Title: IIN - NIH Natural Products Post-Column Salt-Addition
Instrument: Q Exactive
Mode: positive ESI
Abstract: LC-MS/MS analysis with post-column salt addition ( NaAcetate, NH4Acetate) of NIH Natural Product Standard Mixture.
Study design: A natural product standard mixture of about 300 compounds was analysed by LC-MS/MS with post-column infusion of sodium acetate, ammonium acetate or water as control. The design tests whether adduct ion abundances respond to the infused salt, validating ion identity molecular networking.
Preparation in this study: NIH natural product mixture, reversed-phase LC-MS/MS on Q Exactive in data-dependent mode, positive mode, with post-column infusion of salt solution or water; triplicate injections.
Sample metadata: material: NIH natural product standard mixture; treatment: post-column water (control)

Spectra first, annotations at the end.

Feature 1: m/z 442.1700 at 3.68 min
{85.028, 53} C4H5O2+
{127.039, 21}
{175.039, 61}
{187.039, 27}
{203.070, 125} C12H11O3+
{217.086, 21}
{227.070, 90} C14H11O3+
{229.086, 23} C14H13O3+
{245.081, 999} C14H13O4+
{263.091, 60} C14H15O5+
{273.075, 60}
{287.091, 30}
{407.133, 140}
Feature 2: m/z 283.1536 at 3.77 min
{85.065, 35}
{107.085, 40} C8H11+
{109.065, 35}
{121.065, 75} C8H9O+
{123.080, 49} C8H11O+
{135.080, 116} C9H11O+
{138.067, 26}
{151.075, 135} C9H11O2+
{153.091, 110} C9H13O2+
{181.086, 999} C10H13O3+
{283.153, 122} precursor
Feature 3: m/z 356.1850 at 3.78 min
{91.054, 11} C7H7+
{119.049, 10} C8H7O+
{136.052, 12}
{151.075, 107} C9H11O2+
{163.062, 8}
{164.083, 8}
{165.091, 6} C10H13O2+
{178.086, 256} C10H12NO2+
{179.106, 35} C11H15O2+
{190.086, 8} C11H12NO2+
{191.094, 27}
{192.101, 15} C11H14NO2+
{204.102, 10}
{206.117, 9} C12H16NO2+
{218.117, 7}
{308.127, 6}
{326.139, 6} C19H20NO4+
{340.154, 15} C20H22NO4+
{341.162, 23}
{356.185, 999} precursor
Feature 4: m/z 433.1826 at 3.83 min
{117.069, 23}
{119.085, 47} C9H11+
{123.044, 24}
{131.085, 43} C10H11+
{135.080, 29}
{141.070, 24}
{143.085, 126} C11H11+
{145.101, 26}
{147.080, 25}
{155.031, 45} C5H8NaO4+
{155.085, 51} C12H11+
{157.101, 37}
{168.093, 50}
{171.080, 32}
{173.132, 43} C13H17+
{183.117, 296} C14H15+
{201.127, 106} C14H17O+
{211.111, 59} C15H15O+
{229.122, 67} C15H17O2+
{279.159, 74} C16H23O4+
{301.141, 999} C16H22NaO4+
{433.183, 826} precursor
Feature 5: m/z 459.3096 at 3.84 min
{83.086, 194} C6H11+
{95.085, 226} C7H11+
{111.080, 429} C7H11O+
{113.096, 207} C7H13O+
{123.080, 128} C8H11O+
{173.096, 174} C12H13O+
{173.132, 597} C13H17+
{179.143, 218} C12H19O+
{253.158, 140} C18H21O+
{283.169, 175} C19H23O2+
{293.189, 171}
{301.179, 752} C19H25O3+
{311.200, 645} C21H27O2+
{329.211, 999} C21H29O3+
{331.226, 125} C21H31O3+
{347.221, 244} C21H31O4+
{353.210, 150}
{357.206, 257} C22H29O4+
{371.221, 696} C23H31O4+
{423.289, 180} C28H39O3+
{441.299, 991} C28H41O4+
{459.310, 963} precursor
Feature 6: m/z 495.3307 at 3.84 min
{83.086, 204} C6H11+
{93.070, 183} C7H9+
{95.049, 425} C6H7O+
{95.085, 409} C7H11+
{111.080, 280} C7H11O+
{113.096, 206} C7H13O+
{121.101, 288} C9H13+
{139.111, 197} C9H15O+
{145.101, 409} C11H13+
{159.117, 166} C12H15+
{173.096, 204} C12H13O+
{173.132, 214} C13H17+
{179.143, 999} C12H19O+
{219.138, 540} C14H19O2+
{303.196, 170}
{311.200, 339}
{329.211, 471}
{339.195, 224}
{357.206, 872}
{371.221, 842}
{441.299, 313} C28H41O4+
{459.310, 905} C28H43O5+
Feature 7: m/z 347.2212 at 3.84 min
{93.070, 127} C7H9+
{121.101, 159} C9H13+
{125.096, 316}
{131.085, 132} C10H11+
{133.101, 135} C10H13+
{135.117, 182} C10H15+
{145.101, 160} C11H13+
{147.080, 118} C10H11O+
{159.117, 249} C12H15+
{169.101, 142} C13H13+
{171.080, 162}
{173.096, 272} C12H13O+
{173.132, 139} C13H17+
{187.111, 664} C13H15O+
{191.106, 225}
{205.122, 214}
{253.158, 153} C18H21O+
{269.190, 117}
{293.189, 538} C21H25O+
{311.200, 933} C21H27O2+
{329.211, 748} C21H29O3+
{347.221, 999} precursor
Feature 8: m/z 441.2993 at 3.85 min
{83.086, 168} C6H11+
{95.085, 144} C7H11+
{111.080, 236} C7H11O+
{113.096, 108} C7H13O+
{131.085, 98} C10H11+
{145.101, 198} C11H13+
{173.132, 962} C13H17+
{191.106, 111} C12H15O2+
{197.132, 102} C15H17+
{201.127, 115} C14H17O+
{215.179, 170} C16H23+
{233.190, 108} C16H25O+
{253.158, 102} C18H21O+
{293.189, 144}
{301.180, 212} C19H25O3+
{311.200, 519} C21H27O2+
{329.211, 999} C21H29O3+
{331.226, 144} C21H31O3+
{339.194, 95} C22H27O3+
{353.210, 348} C23H29O3+
{423.289, 322} C28H39O3+
{441.299, 980} precursor

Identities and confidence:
1 (442.1700): Level 2: Praeroside II | C20H24O10 | [M+NH4]+ | CC1(C)Oc2ccc3ccc(=O)oc3c2C(O)C1OC1OC(CO)C(O)C(O)C1O Regioisomers cannot be ruled out by MS2. Compound class: Phenylpropanoids and polyketides > Coumarins and derivatives.
2 (283.1536): Likely formula C15H22O5 ([M+H]+, ion C15H23O5+). (p = 0.96)
3 (356.1850): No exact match. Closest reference: Isocorypalmine, COc1cc2c(cc1O)C1Cc3ccc(OC)c(OC)c3CN1CC2 ([M+H]+ 342.1700), shifted by +14.0157 (+CH2). Likely C21H25NO4, observed as [M+H]+. The link is tentative.
4 (433.1826): Ion formula C21H30NaO8+; adduct and structure open. Likely class: Prenol lipids.
5 (459.3096): Ion formula C28H43O5+; adduct and structure open. Likely class: Steroids and steroid derivatives.
6 (495.3307): [M+H]+ of C28H46O7; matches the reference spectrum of CC(CC(O)C(C)(O)C1CCC2(O)C3=C(CCC12C)C1(C)CC(O)C(O)CC1C(=O)C3)C(C)(C)O.
7 (347.2212): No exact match. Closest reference: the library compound, CC(CCC(=O)O)C1CCC2C3C(=O)CC4CC(=O)CCC4(C)C3CCC12C ([M+H]+ 389.2686), shifted by -42.0470 (-C3H6). Formula C21H30O4, [M+H]+. The scaffold is a hypothesis. May be an in-source fragment of 5.
8 (441.2993): Ion formula C28H41O4+; adduct and structure open. (p = 0.97)
